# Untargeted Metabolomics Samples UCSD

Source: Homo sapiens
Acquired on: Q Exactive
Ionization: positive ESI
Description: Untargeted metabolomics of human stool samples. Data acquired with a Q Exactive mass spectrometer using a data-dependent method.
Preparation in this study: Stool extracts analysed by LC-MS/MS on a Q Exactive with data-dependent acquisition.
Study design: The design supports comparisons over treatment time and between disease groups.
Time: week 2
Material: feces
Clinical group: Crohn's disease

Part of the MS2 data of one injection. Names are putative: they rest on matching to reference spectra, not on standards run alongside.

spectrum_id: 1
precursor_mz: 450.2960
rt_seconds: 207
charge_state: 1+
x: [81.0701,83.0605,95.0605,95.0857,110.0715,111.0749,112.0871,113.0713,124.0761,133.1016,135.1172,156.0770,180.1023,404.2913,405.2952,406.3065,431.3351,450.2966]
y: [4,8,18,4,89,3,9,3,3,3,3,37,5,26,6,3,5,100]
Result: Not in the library, but it fragments like FA 18:2 amide of histidine offset by +31.9898 = +O2. Likely C24H39N3O5, observed as [M+H]+. The link is tentative.
Peaks: m/z 81.0701 C6H9+; m/z 83.0605 C4H7N2+; m/z 95.0605 C5H7N2+; m/z 95.0857 C7H11+; m/z 110.0715 C5H8N3+; m/z 112.0871 C5H10N3+; m/z 156.0770 C6H10N3O2+; m/z 404.2913 C23H38N3O3+ (CH2O2 lost); m/z 450.2966 C24H40N3O5+ precursor

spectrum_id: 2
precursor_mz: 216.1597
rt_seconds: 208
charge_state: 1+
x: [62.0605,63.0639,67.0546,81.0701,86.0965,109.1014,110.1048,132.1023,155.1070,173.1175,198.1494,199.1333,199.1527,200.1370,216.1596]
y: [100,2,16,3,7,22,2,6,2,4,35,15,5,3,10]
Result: Composition C11H22NO3+; not identified further. Likely class: Organonitrogen compounds. (p = 1.00).
Peaks: m/z 62.0605 C2H8NO+ (C9H14O2 lost); m/z 67.0546 C5H7+ (C6H15NO3 lost); m/z 86.0965 C5H12N+ (C6H10O3 lost); m/z 109.1014 C8H13+ (C3H9NO3 lost); m/z 132.1023 C6H14NO2+ (C5H8O lost); m/z 198.1494 C11H20NO2+ (H2O lost); m/z 199.1333 C11H19O3+ (NH3 lost); m/z 216.1596 C11H22NO3+ precursor

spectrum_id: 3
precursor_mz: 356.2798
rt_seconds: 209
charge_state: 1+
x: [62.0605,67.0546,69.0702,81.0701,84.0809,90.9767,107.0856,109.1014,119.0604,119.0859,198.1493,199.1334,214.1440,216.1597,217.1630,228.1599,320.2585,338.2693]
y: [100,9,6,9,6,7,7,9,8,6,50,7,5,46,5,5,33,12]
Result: Likely formula C20H37NO4 ([M+H]+, ion C20H38NO4+). (p = 0.88).
Peaks: m/z 62.0605 C2H8NO+; m/z 67.0546 C5H7+; m/z 69.0702 C5H9+; m/z 81.0701 C6H9+; m/z 84.0809 C5H10N+; m/z 107.0856 C8H11+; m/z 109.1014 C8H13+; m/z 119.0859 C9H11+; m/z 198.1493 C11H20NO2+ (C9H18O2 lost); m/z 199.1334 C11H19O3+ (C9H19NO lost); m/z 214.1440 C11H20NO3+ (C9H18O lost); m/z 216.1597 C11H22NO3+ (C9H16O lost); m/z 228.1599 C12H22NO3+ (C8H16O lost); m/z 320.2585 C20H34NO2+ (2 H2O lost); m/z 338.2693 C20H36NO3+ (H2O lost)

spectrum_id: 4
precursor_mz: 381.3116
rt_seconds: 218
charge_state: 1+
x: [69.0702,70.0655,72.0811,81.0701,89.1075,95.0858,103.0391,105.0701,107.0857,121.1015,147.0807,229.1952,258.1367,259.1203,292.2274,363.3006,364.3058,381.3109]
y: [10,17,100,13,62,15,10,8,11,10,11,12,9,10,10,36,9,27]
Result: Likely formula C22H40N2O3 ([M+H]+, ion C22H41N2O3+). (p = 0.78).
Ranked candidates for C22H40N2O3 [M+H]+: CCCCCC(O)C=CC1CCC(=O)C1CCCCC(=O)NCCCCN (in silico): 0.11; something else: 0.89
Peaks: m/z 69.0702 C5H9+; m/z 70.0655 C4H8N+; m/z 72.0811 C4H10N+; m/z 81.0701 C6H9+; m/z 89.1075 C4H13N2+; m/z 95.0858 C7H11+; m/z 103.0391 C4H7O3+; m/z 105.0701 C8H9+; m/z 107.0857 C8H11+; m/z 121.1015 C9H13+; m/z 147.0807 C10H11O+; m/z 292.2274 C18H30NO2+ (C4H11NO lost); m/z 363.3006 C22H39N2O2+ (H2O lost); m/z 381.3109 C22H41N2O3+ precursor

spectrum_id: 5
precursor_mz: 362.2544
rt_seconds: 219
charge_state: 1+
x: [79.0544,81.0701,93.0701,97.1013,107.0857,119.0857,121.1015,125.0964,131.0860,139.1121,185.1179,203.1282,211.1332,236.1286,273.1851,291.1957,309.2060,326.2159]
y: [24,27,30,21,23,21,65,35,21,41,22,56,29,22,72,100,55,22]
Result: Likely formula C18H32O6 ([M+NH4]+, ion C18H36NO6+). (p = 0.98).
Ranked candidates for C18H32O6 [M+NH4]+: delta14-10-PhytoF, CCC(O)C=CC1OC(C(O)CCCCCCCC(=O)O)CC1O: 0.15; delta14-9-PhytoF, CCC(O)C=CC(O)C1CC(O)C(CCCCCCCC(=O)O)O1: 0.07; FA 18:2+4O, CCC(O)C1CC(O)C(C=CC(O)CCCCCCCC(=O)O)O1: 0.04; 9-hydroxy-10-oxooctadecanedioic acid, O=C(O)CCCCCCCC(=O)C(O)CCCCCCCC(=O)O: 0.03; something else: 0.71
Peaks: m/z 79.0544 C6H7+; m/z 81.0701 C6H9+; m/z 93.0701 C7H9+; m/z 97.1013 C7H13+; m/z 107.0857 C8H11+; m/z 119.0857 C9H11+; m/z 121.1015 C9H13+; m/z 125.0964 C8H13O+; m/z 131.0860 C10H11+; m/z 139.1121 C9H15O+; m/z 185.1179 C10H17O3+ (C8H19NO3 lost); m/z 203.1282 C10H19O4+ (C8H17NO2 lost); m/z 273.1851 C18H25O2+ (H11NO4 lost); m/z 291.1957 C18H27O3+ (H9NO3 lost); m/z 309.2060 C18H29O4+ (2 H2O + NH3 lost)

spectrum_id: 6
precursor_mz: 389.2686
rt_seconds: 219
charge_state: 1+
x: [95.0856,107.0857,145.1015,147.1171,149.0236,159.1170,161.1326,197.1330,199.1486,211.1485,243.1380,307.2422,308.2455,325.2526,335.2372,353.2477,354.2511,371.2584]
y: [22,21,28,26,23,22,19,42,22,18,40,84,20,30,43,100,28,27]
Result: Composition C24H37O4+; not identified further. Likely class: Steroids and steroid derivatives. (p = 1.00).
Peaks: m/z 95.0856 C7H11+; m/z 107.0857 C8H11+; m/z 145.1015 C11H13+; m/z 147.1171 C11H15+; m/z 149.0236 C8H5O3+; m/z 159.1170 C12H15+; m/z 161.1326 C12H17+; m/z 197.1330 C15H17+ (C9H20O4 lost); m/z 199.1486 C15H19+ (C9H18O4 lost); m/z 211.1485 C16H19+ (C8H18O4 lost); m/z 243.1380 C16H19O2+ (C8H18O2 lost); m/z 307.2422 C23H31+ (CH6O4 lost); m/z 325.2526 C23H33O+ (CH2O2 + H2O lost); m/z 335.2372 C24H31O+ (3 H2O lost); m/z 353.2477 C24H33O2+ (2 H2O lost); m/z 371.2584 C24H35O3+ (H2O lost)

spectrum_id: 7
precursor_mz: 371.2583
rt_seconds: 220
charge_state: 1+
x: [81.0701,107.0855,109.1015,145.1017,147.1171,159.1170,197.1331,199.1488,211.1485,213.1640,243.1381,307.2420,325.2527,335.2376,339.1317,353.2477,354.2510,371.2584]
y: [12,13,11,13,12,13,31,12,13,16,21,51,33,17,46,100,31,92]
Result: Composition C24H35O3+; not identified further. Likely class: Steroids and steroid derivatives. (p = 1.00) May be an in-source fragment of 6.
Peaks: m/z 81.0701 C6H9+; m/z 107.0855 C8H11+; m/z 109.1015 C8H13+; m/z 145.1017 C11H13+; m/z 147.1171 C11H15+; m/z 159.1170 C12H15+; m/z 197.1331 C15H17+ (C9H18O3 lost); m/z 199.1488 C15H19+ (C9H16O3 lost); m/z 211.1485 C16H19+ (C8H16O3 lost); m/z 213.1640 C16H21+ (C8H14O3 lost); m/z 243.1381 C16H19O2+ (C8H16O lost); m/z 307.2420 C23H31+ (CH2O2 + H2O lost); m/z 325.2527 C23H33O+ (CH2O2 lost); m/z 335.2376 C24H31O+ (2 H2O lost); m/z 353.2477 C24H33O2+ (H2O lost); m/z 371.2584 C24H35O3+ precursor

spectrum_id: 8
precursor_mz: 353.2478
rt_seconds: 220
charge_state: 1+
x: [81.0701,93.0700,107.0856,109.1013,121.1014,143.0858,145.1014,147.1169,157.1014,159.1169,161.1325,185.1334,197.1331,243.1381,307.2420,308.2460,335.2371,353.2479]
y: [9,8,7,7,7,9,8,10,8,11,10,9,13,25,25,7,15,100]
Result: Composition C24H33O2+; not identified further. (p = 0.99) Co-elutes with 6, which gives this ion as a fragment: possibly formed in the source.
Peaks: m/z 81.0701 C6H9+; m/z 93.0700 C7H9+; m/z 107.0856 C8H11+; m/z 109.1013 C8H13+; m/z 121.1014 C9H13+; m/z 143.0858 C11H11+; m/z 145.1014 C11H13+; m/z 147.1169 C11H15+; m/z 157.1014 C12H13+ (C12H20O2 lost); m/z 159.1169 C12H15+ (C12H18O2 lost); m/z 161.1325 C12H17+ (C12H16O2 lost); m/z 185.1334 C14H17+ (C10H16O2 lost); m/z 197.1331 C15H17+ (C9H16O2 lost); m/z 243.1381 C16H19O2+ (C8H14 lost); m/z 307.2420 C23H31+ (CH2O2 lost); m/z 335.2371 C24H31O+ (H2O lost); m/z 353.2479 C24H33O2+ precursor

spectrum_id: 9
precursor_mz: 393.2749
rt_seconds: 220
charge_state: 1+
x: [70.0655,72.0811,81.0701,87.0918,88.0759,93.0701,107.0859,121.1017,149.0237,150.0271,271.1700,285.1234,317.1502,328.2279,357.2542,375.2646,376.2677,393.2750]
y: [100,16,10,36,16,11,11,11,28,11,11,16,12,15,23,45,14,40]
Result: Likely formula C22H36N2O4 ([M+H]+, ion C22H37N2O4+). (p = 0.81).
Peaks: m/z 70.0655 C4H8N+; m/z 72.0811 C4H10N+; m/z 81.0701 C6H9+; m/z 87.0918 C4H11N2+; m/z 88.0759 C4H10NO+; m/z 93.0701 C7H9+; m/z 107.0859 C8H11+; m/z 121.1017 C9H13+; m/z 149.0237 C8H5O3+; m/z 328.2279 C21H30NO2+ (CH7NO2 lost); m/z 357.2542 C22H33N2O2+ (2 H2O lost); m/z 375.2646 C22H35N2O3+ (H2O lost); m/z 393.2750 C22H37N2O4+ precursor

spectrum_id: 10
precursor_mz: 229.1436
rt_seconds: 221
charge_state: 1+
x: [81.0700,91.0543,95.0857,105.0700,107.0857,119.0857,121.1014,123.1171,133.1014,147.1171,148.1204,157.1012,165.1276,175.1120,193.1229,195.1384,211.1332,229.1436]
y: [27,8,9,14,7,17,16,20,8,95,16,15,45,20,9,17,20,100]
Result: Level 3: C12H20O4 | [M+H]+ | FA 12:2;O2 or isomer. (fatty acid).
Peaks: m/z 81.0700 C6H9+ (C6H12O4 lost); m/z 91.0543 C7H7+ (C5H14O4 lost); m/z 95.0857 C7H11+ (C5H10O4 lost); m/z 105.0700 C8H9+ (C4H12O4 lost); m/z 107.0857 C8H11+ (C4H10O4 lost); m/z 119.0857 C9H11+ (C3H10O4 lost); m/z 121.1014 C9H13+ (C3H8O4 lost); m/z 123.1171 C9H15+ (C3H6O4 lost); m/z 133.1014 C10H13+ (C2H8O4 lost); m/z 147.1171 C11H15+ (CH6O4 lost); m/z 157.1012 C12H13+ (H8O4 lost); m/z 165.1276 C11H17O+ (CH2O2 + H2O lost); m/z 175.1120 C12H15O+ (3 H2O lost); m/z 193.1229 C12H17O2+ (2 H2O lost); m/z 229.1436 C12H21O4+ precursor

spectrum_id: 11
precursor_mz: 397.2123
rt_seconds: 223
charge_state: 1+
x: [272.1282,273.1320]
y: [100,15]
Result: Composition C23H29N2O4+; not identified further. (p = 0.97).
Peaks: m/z 272.1282 C16H18NO3+ (C7H11NO lost)

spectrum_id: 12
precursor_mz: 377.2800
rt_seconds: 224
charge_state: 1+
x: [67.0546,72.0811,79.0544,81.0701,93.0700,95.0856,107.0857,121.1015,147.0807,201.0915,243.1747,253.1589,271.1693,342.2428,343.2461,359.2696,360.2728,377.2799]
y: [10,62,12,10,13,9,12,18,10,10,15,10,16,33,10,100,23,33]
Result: Likely formula C22H36N2O3 ([M+H]+, ion C22H37N2O3+). (p = 0.94).
Peaks: m/z 67.0546 C5H7+; m/z 72.0811 C4H10N+; m/z 79.0544 C6H7+; m/z 81.0701 C6H9+; m/z 93.0700 C7H9+; m/z 95.0856 C7H11+; m/z 107.0857 C8H11+; m/z 121.1015 C9H13+; m/z 147.0807 C10H11O+; m/z 201.0915 C13H13O2+ (C9H24N2O lost); m/z 243.1747 C17H23O+ (C5H14N2O2 lost); m/z 342.2428 C22H32NO2+ (H2O + NH3 lost); m/z 359.2696 C22H35N2O2+ (H2O lost); m/z 377.2799 C22H37N2O3+ precursor

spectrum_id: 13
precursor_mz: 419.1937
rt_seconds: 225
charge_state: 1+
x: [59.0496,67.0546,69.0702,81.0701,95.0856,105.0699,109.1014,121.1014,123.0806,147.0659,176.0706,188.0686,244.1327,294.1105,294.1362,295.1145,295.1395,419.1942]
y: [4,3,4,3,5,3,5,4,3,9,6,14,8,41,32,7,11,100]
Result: Composition C23H28N2NaO4+; not identified further. This ion alone may not settle the call. (p = 0.93).
Peaks: m/z 59.0496 C3H7O+; m/z 67.0546 C5H7+; m/z 69.0702 C5H9+; m/z 81.0701 C6H9+; m/z 95.0856 C7H11+; m/z 105.0699 C8H9+; m/z 109.1014 C8H13+; m/z 121.1014 C9H13+; m/z 123.0806 C8H11O+; m/z 147.0659 C6H11O4+; m/z 176.0706 C10H10NO2+; m/z 188.0686 C9H11NNaO2+; m/z 244.1327 C15H18NO2+ (C8H10NNaO2 lost); m/z 294.1105 C16H17NNaO3+ (C7H11NO lost); m/z 294.1362 C18H18N2O2+•; m/z 419.1942 C23H28N2NaO4+ precursor

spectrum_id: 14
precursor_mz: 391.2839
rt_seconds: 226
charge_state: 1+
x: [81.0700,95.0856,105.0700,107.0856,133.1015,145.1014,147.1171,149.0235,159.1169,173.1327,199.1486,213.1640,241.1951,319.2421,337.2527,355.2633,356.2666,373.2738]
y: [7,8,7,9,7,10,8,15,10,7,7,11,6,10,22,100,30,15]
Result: Neutral formula C24H40O5 ([M+H-H2O]+); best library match cholic acid, SMILES CC(CCC(=O)O)C1CCC2C3C(O)CC4CC(O)CCC4(C)C3CC(O)C12C. The isomer Muricholic acid (CC(CCC(=O)O)C1CCC2C3C(O)C(O)C4CC(O)CCC4(C)C3CCC12C) fits about as well. Compound class: Lipids and lipid-like molecules > Steroids and steroid derivatives.
Peaks: m/z 105.0700 C8H9+; m/z 107.0856 C8H11+; m/z 133.1015 C10H13+; m/z 145.1014 C11H13+; m/z 147.1171 C11H15+; m/z 159.1169 C12H15+; m/z 173.1327 C13H17+; m/z 199.1486 C15H19+ (C9H20O4 lost); m/z 213.1640 C16H21+ (C8H18O4 lost); m/z 241.1951 C18H25+ (C6H14O4 lost); m/z 319.2421 C24H31+ (H8O4 lost); m/z 337.2527 C24H33O+ (3 H2O lost); m/z 355.2633 C24H35O2+ (2 H2O lost); m/z 373.2738 C24H37O3+ (H2O lost)

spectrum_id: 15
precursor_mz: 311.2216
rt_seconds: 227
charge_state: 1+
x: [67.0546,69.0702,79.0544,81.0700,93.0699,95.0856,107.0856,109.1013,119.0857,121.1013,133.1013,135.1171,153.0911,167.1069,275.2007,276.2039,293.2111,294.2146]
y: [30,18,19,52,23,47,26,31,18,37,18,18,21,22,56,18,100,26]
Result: Composition C18H31O4+; not identified further. (p = 1.00).
Peaks: m/z 67.0546 C5H7+; m/z 69.0702 C5H9+; m/z 79.0544 C6H7+; m/z 81.0700 C6H9+; m/z 93.0699 C7H9+; m/z 95.0856 C7H11+; m/z 107.0856 C8H11+; m/z 109.1013 C8H13+; m/z 119.0857 C9H11+ (C9H20O4 lost); m/z 121.1013 C9H13+ (C9H18O4 lost); m/z 133.1013 C10H13+ (C8H18O4 lost); m/z 135.1171 C10H15+ (C8H16O4 lost); m/z 153.0911 C9H13O2+ (C9H18O2 lost); m/z 167.1069 C10H15O2+ (C8H16O2 lost); m/z 275.2007 C18H27O2+ (2 H2O lost); m/z 293.2111 C18H29O3+ (H2O lost)

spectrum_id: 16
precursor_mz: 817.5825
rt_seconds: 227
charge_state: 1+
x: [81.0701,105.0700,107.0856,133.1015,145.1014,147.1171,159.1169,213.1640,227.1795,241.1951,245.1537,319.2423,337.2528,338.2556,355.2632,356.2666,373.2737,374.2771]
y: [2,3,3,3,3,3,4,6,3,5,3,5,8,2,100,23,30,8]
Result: Composition C48H81O10+; not identified further. Likely class: Steroids and steroid derivatives. (p = 1.00).
Ranked candidates for C24H40O5 [2M+H]+: Muricholic acid, CC(CCC(=O)O)C1CCC2C3C(O)C(O)C4CC(O)CCC4(C)C3CCC12C: 0.30; something else: 0.70
Peaks: m/z 159.1169 C12H15+; m/z 213.1640 C16H21+; m/z 241.1951 C18H25+; m/z 319.2423 C24H31+; m/z 337.2528 C24H33O+; m/z 355.2632 C24H35O2+; m/z 373.2737 C24H37O3+

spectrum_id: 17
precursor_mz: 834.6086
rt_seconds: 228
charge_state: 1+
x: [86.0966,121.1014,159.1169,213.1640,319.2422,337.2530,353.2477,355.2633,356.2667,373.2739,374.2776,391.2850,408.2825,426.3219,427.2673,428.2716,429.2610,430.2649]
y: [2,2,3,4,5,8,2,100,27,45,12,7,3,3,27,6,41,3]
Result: Composition C48H84NO10+; not identified further. (p = 0.95).
Peaks: m/z 213.1640 C16H21+; m/z 319.2422 C24H31+; m/z 337.2530 C24H33O+; m/z 355.2633 C24H35O2+; m/z 373.2739 C24H37O3+; m/z 391.2850 C24H39O4+

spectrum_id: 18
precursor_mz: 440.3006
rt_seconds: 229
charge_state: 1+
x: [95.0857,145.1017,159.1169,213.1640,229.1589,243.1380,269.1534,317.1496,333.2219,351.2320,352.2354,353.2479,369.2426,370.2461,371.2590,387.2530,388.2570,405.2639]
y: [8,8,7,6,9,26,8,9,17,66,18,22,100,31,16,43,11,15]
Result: Likely formula C24H38O6 ([M+NH4]+, ion C24H42NO6+). Likely class: Steroids and steroid derivatives. (p = 0.96).
Ranked candidates for C24H38O6 [M+NH4]+: CC(CCC(=O)O)C1CCC2C3C(=O)C(O)C4CC(O)CCC4(C)C3CC(O)C12C: 0.08; CC(CCC(=O)O)C1CCC2C3C(O)CC4CC(O)CCC4(C)C3C(O)C(=O)C12C: 0.05; something else: 0.87
Peaks: m/z 95.0857 C7H11+; m/z 145.1017 C11H13+; m/z 159.1169 C12H15+; m/z 213.1640 C16H21+; m/z 229.1589 C16H21O+; m/z 351.2320 C24H31O2+ (H11NO4 lost); m/z 369.2426 C24H33O3+ (H9NO3 lost); m/z 387.2530 C24H35O4+ (2 H2O + NH3 lost); m/z 405.2639 C24H37O5+ (H2O + NH3 lost)

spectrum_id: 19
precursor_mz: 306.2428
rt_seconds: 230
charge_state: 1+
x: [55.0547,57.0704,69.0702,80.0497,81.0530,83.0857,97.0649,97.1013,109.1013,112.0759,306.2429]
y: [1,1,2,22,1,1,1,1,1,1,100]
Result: Composition C19H32NO2+; not identified further. (p = 1.00).
Peaks: m/z 69.0702 C5H9+; m/z 80.0497 C5H6N+; m/z 83.0857 C6H11+; m/z 306.2429 C19H32NO2+ precursor

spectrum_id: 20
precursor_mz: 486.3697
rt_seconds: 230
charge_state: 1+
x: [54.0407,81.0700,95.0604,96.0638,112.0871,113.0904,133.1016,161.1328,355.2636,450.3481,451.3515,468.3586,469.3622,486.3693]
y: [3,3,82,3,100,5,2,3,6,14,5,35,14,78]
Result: Likely formula C29H47N3O3 ([M+H]+, ion C29H48N3O3+). Likely class: Steroids and steroid derivatives. (p = 0.94).
Ranked candidates for C29H47N3O3 [M+H]+: CC(CCC(=O)NCCc1cnc[nH]1)C1CCC2C3CC(O)C4CC(O)CCC4(C)C3CCC12C (in silico): 0.10; something else: 0.90
Peaks: m/z 95.0604 C5H7N2+; m/z 112.0871 C5H10N3+; m/z 355.2636 C24H35O2+ (C5H13N3O lost); m/z 450.3481 C29H44N3O+ (2 H2O lost); m/z 468.3586 C29H46N3O2+ (H2O lost); m/z 486.3693 C29H48N3O3+ precursor

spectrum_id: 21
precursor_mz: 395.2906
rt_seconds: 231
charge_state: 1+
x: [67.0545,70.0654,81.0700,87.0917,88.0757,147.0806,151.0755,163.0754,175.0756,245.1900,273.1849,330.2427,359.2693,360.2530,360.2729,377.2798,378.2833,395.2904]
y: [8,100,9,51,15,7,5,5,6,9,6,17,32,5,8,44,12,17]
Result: Likely formula C22H38N2O4 ([M+H]+, ion C22H39N2O4+). (p = 0.84).
Peaks: m/z 67.0545 C5H7+; m/z 70.0654 C4H8N+; m/z 81.0700 C6H9+; m/z 87.0917 C4H11N2+; m/z 88.0757 C4H10NO+; m/z 147.0806 C10H11O+; m/z 151.0755 C9H11O2+; m/z 163.0754 C10H11O2+; m/z 175.0756 C11H11O2+; m/z 245.1900 C17H25O+ (C5H14N2O3 lost); m/z 330.2427 C21H32NO2+ (CH7NO2 lost); m/z 359.2693 C22H35N2O2+ (2 H2O lost); m/z 360.2530 C22H34NO3+ (H2O + NH3 lost); m/z 377.2798 C22H37N2O3+ (H2O lost); m/z 395.2904 C22H39N2O4+ precursor

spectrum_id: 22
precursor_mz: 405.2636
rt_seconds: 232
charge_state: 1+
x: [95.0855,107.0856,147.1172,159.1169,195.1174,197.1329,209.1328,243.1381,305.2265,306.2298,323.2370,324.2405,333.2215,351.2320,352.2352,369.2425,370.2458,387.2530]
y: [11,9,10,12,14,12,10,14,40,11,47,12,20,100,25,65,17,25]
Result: 3a-7,12-diketo-cholanic-acid, C24H36O5, [M+H]+, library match (level 2). SMILES CC(CCC(=O)O)C1CCC2C3C(=O)CC4CC(O)CCC4(C)C3CC(=O)C12C. Belongs to Lipids and lipid-like molecules > Steroids and steroid derivatives. May be an in-source fragment of 18.
Peaks: m/z 95.0855 C7H11+; m/z 107.0856 C8H11+; m/z 147.1172 C11H15+; m/z 159.1169 C12H15+; m/z 195.1174 C15H15+; m/z 197.1329 C15H17+; m/z 209.1328 C16H17+ (C8H20O5 lost); m/z 243.1381 C16H19O2+ (C8H18O3 lost); m/z 305.2265 C23H29+ (CH8O5 lost); m/z 323.2370 C23H31O+ (CH6O4 lost); m/z 333.2215 C24H29O+ (H8O4 lost); m/z 351.2320 C24H31O2+ (3 H2O lost); m/z 369.2425 C24H33O3+ (2 H2O lost); m/z 387.2530 C24H35O4+ (H2O lost)

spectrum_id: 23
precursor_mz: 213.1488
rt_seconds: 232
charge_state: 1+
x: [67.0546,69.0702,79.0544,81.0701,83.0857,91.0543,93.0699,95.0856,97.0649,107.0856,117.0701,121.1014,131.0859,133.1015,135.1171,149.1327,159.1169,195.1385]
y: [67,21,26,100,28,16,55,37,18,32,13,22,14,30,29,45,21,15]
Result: Composition C12H21O3+; not identified further. (p = 1.00).
Peaks: m/z 67.0546 C5H7+ (C7H14O3 lost); m/z 69.0702 C5H9+ (C7H12O3 lost); m/z 79.0544 C6H7+ (C6H14O3 lost); m/z 81.0701 C6H9+ (C6H12O3 lost); m/z 83.0857 C6H11+ (C6H10O3 lost); m/z 91.0543 C7H7+ (C5H14O3 lost); m/z 93.0699 C7H9+ (C5H12O3 lost); m/z 95.0856 C7H11+ (C5H10O3 lost); m/z 97.0649 C6H9O+ (C6H12O2 lost); m/z 107.0856 C8H11+ (C4H10O3 lost); m/z 117.0701 C9H9+ (C3H12O3 lost); m/z 121.1014 C9H13+ (C3H8O3 lost); m/z 131.0859 C10H11+ (C2H10O3 lost); m/z 133.1015 C10H13+ (C2H8O3 lost); m/z 135.1171 C10H15+ (C2H6O3 lost); m/z 149.1327 C11H17+ (CH2O2 + H2O lost); m/z 159.1169 C12H15+ (3 H2O lost); m/z 195.1385 C12H19O2+ (H2O lost)

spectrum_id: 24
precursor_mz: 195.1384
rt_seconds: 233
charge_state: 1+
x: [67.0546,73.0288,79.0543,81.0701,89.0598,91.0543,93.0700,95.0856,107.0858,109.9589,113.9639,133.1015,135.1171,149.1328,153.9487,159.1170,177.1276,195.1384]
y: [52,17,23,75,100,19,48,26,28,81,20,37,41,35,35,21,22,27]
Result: Composition C12H19O2+; not identified further. (p = 1.00).
Peaks: m/z 67.0546 C5H7+ (C7H12O2 lost); m/z 73.0288 C3H5O2+ (C9H14 lost); m/z 79.0543 C6H7+ (C6H12O2 lost); m/z 81.0701 C6H9+ (C6H10O2 lost); m/z 91.0543 C7H7+ (C5H12O2 lost); m/z 93.0700 C7H9+ (C5H10O2 lost); m/z 95.0856 C7H11+ (C5H8O2 lost); m/z 107.0858 C8H11+ (C4H8O2 lost); m/z 133.1015 C10H13+ (C2H6O2 lost); m/z 135.1171 C10H15+ (C2H4O2 lost); m/z 149.1328 C11H17+ (CH2O2 lost); m/z 159.1170 C12H15+ (2 H2O lost); m/z 177.1276 C12H17O+ (H2O lost); m/z 195.1384 C12H19O2+ precursor

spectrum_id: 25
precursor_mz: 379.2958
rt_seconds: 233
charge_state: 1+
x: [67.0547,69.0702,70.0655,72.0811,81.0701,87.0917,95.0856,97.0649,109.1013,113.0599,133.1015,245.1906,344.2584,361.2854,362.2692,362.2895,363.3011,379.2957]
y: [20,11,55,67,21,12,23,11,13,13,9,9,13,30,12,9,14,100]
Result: Likely formula C22H38N2O3 ([M+H]+, ion C22H39N2O3+). (p = 0.80).
Peaks: m/z 67.0547 C5H7+; m/z 69.0702 C5H9+; m/z 70.0655 C4H8N+; m/z 72.0811 C4H10N+; m/z 81.0701 C6H9+; m/z 87.0917 C4H11N2+; m/z 95.0856 C7H11+; m/z 97.0649 C6H9O+; m/z 109.1013 C8H13+; m/z 113.0599 C6H9O2+; m/z 133.1015 C10H13+; m/z 245.1906 C17H25O+ (C5H14N2O2 lost); m/z 344.2584 C22H34NO2+ (H2O + NH3 lost); m/z 361.2854 C22H37N2O2+ (H2O lost); m/z 362.2692 C22H36NO3+ (NH3 lost); m/z 379.2957 C22H39N2O3+ precursor

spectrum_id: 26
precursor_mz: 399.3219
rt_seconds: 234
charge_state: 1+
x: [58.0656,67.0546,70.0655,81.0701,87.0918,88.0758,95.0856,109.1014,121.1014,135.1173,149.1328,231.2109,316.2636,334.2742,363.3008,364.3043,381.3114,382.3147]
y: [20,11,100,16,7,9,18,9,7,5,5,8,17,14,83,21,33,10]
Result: Likely formula C22H42N2O4 ([M+H]+, ion C22H43N2O4+). (p = 0.92).
Peaks: m/z 58.0656 C3H8N+; m/z 67.0546 C5H7+; m/z 70.0655 C4H8N+; m/z 81.0701 C6H9+; m/z 87.0918 C4H11N2+; m/z 88.0758 C4H10NO+; m/z 95.0856 C7H11+; m/z 109.1014 C8H13+; m/z 121.1014 C9H13+; m/z 135.1173 C10H15+; m/z 149.1328 C11H17+; m/z 316.2636 C21H34NO+ (CH9NO3 lost); m/z 334.2742 C21H36NO2+ (CH7NO2 lost); m/z 363.3008 C22H39N2O2+ (2 H2O lost); m/z 381.3114 C22H41N2O3+ (H2O lost)

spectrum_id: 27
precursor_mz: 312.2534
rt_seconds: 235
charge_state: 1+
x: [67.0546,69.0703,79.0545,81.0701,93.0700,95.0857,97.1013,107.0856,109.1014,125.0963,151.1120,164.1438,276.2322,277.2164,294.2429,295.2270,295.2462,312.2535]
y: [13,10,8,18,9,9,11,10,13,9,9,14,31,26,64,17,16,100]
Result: Composition C18H34NO3+; not identified further. (p = 1.00).
Peaks: m/z 67.0546 C5H7+; m/z 69.0703 C5H9+; m/z 79.0545 C6H7+; m/z 81.0701 C6H9+; m/z 93.0700 C7H9+; m/z 95.0857 C7H11+; m/z 97.1013 C7H13+; m/z 107.0856 C8H11+; m/z 109.1014 C8H13+; m/z 125.0963 C8H13O+ (C10H21NO2 lost); m/z 151.1120 C10H15O+ (C8H19NO2 lost); m/z 164.1438 C11H18N+ (C7H16O3 lost); m/z 276.2322 C18H30NO+ (2 H2O lost); m/z 277.2164 C18H29O2+ (H2O + NH3 lost); m/z 294.2429 C18H32NO2+ (H2O lost); m/z 295.2270 C18H31O3+ (NH3 lost); m/z 312.2535 C18H34NO3+ precursor

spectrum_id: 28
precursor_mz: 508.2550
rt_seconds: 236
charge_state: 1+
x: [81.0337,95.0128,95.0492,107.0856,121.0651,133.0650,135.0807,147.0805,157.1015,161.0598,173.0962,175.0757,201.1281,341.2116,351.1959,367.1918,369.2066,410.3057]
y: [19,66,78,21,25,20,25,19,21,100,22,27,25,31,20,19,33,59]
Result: Likely formula C26H34O9 ([M+NH4]+, ion C26H38NO9+). (p = 0.97).
Peaks: m/z 81.0337 C5H5O+; m/z 95.0128 C5H3O2+; m/z 95.0492 C6H7O+; m/z 107.0856 C8H11+; m/z 121.0651 C8H9O+; m/z 133.0650 C9H9O+; m/z 135.0807 C9H11O+; m/z 147.0805 C10H11O+; m/z 157.1015 C12H13+; m/z 161.0598 C10H9O2+; m/z 173.0962 C12H13O+; m/z 175.0757 C11H11O2+; m/z 201.1281 C14H17O+; m/z 341.2116 C22H29O3+ (C4H9NO6 lost); m/z 351.1959 C23H27O3+ (C3H11NO6 lost); m/z 367.1918 C23H27O4+ (C3H11NO5 lost); m/z 369.2066 C23H29O4+ (C3H9NO5 lost)

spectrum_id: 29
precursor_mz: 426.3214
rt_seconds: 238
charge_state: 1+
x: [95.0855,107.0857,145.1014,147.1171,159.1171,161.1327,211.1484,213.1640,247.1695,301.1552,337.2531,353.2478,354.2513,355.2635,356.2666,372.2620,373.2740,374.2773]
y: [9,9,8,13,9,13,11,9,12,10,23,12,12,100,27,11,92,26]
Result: Formula C24H40O5, ion [M+NH4]+. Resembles cholic acid (CC(CCC(=O)O)C1CCC2C3C(O)CC4CC(O)CCC4(C)C3CC(O)C12C) but not peak for peak; possibly an isomer. Class: Lipids and lipid-like molecules > Steroids and steroid derivatives.
Peaks: m/z 95.0855 C7H11+; m/z 107.0857 C8H11+; m/z 145.1014 C11H13+; m/z 147.1171 C11H15+; m/z 159.1171 C12H15+; m/z 161.1327 C12H17+; m/z 213.1640 C16H21+; m/z 337.2531 C24H33O+ (H11NO4 lost); m/z 355.2635 C24H35O2+ (H9NO3 lost); m/z 373.2740 C24H37O3+ (2 H2O + NH3 lost)
